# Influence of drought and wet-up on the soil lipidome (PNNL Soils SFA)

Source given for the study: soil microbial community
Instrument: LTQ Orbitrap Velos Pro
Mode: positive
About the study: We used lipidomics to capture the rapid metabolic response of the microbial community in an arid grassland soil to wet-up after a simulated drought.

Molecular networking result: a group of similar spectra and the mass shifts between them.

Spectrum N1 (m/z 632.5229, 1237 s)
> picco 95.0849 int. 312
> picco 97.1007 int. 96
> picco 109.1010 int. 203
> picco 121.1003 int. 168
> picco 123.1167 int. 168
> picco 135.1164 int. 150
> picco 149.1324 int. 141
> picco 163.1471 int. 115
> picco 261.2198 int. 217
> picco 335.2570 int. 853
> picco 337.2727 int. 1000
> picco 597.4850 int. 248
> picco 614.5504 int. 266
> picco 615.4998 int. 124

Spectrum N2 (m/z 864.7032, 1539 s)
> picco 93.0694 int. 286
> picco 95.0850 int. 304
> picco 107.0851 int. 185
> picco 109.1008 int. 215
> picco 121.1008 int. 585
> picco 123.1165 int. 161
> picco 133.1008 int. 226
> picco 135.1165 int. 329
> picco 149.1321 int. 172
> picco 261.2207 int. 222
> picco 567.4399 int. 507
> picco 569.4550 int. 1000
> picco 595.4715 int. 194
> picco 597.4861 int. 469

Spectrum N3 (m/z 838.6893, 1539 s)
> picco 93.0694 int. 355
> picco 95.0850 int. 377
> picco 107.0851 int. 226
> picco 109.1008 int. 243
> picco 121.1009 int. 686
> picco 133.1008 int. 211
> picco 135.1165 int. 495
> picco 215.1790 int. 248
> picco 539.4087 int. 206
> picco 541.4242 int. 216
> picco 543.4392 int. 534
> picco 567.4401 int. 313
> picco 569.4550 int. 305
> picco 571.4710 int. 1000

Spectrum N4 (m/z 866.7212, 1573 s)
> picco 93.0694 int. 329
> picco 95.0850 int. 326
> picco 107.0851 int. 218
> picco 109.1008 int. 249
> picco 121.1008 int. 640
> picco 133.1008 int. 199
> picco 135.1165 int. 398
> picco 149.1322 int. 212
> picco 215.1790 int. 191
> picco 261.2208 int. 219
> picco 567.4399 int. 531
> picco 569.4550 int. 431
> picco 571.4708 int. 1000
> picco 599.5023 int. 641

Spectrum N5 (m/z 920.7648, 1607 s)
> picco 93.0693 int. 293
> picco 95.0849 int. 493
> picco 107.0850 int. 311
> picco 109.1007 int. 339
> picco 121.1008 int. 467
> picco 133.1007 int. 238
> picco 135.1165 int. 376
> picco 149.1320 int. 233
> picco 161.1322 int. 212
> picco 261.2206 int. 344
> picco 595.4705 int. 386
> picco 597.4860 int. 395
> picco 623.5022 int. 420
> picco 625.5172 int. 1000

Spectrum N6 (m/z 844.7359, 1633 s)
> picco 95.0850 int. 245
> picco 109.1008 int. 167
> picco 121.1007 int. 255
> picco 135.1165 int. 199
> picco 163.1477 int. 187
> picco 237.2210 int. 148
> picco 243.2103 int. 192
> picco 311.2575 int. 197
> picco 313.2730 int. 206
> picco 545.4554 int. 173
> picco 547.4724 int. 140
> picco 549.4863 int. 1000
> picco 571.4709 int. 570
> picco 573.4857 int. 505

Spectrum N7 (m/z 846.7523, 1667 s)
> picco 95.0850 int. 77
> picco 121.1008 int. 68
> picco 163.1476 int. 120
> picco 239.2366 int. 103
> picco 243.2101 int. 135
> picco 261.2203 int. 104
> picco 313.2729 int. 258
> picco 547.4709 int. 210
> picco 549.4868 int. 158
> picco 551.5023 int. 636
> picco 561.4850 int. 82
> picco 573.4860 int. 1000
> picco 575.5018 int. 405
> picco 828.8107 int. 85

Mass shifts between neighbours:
N3 to N6: +6.0466, +H6
N3 to N2: +26.0139, +C2H2
N6 to N7: +2.0164, +H2
N2 to N5: +56.0616, +C4H8
N2 to N4: +2.0179, +H2
N1 to N2: +232.1803, +C16H24O

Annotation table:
N3: triacylglycerol; TG 50:7; C53H88O6; [M+NH4]+.
N6: [M+NH4]+ of TG 50:4, C53H94O6 (rule-based lipid annotation).
N2: Lipid: TG 52:8 (C55H90O6, [M+NH4]+).
N7: [M+NH4]+ of TG 50:3, C53H96O6 (rule-based lipid annotation). Sum composition; the individual chains are not resolved.
N5: Level 3: TG 56:8 | C59H98O6 | [M+NH4]+.
N4: Lipid: TG 52:7 (C55H92O6, [M+NH4]+). Only the total of carbons and double bonds is known.
N1: Lipid: DG 18:2_18:3 (C39H66O5, [M+NH4]+).
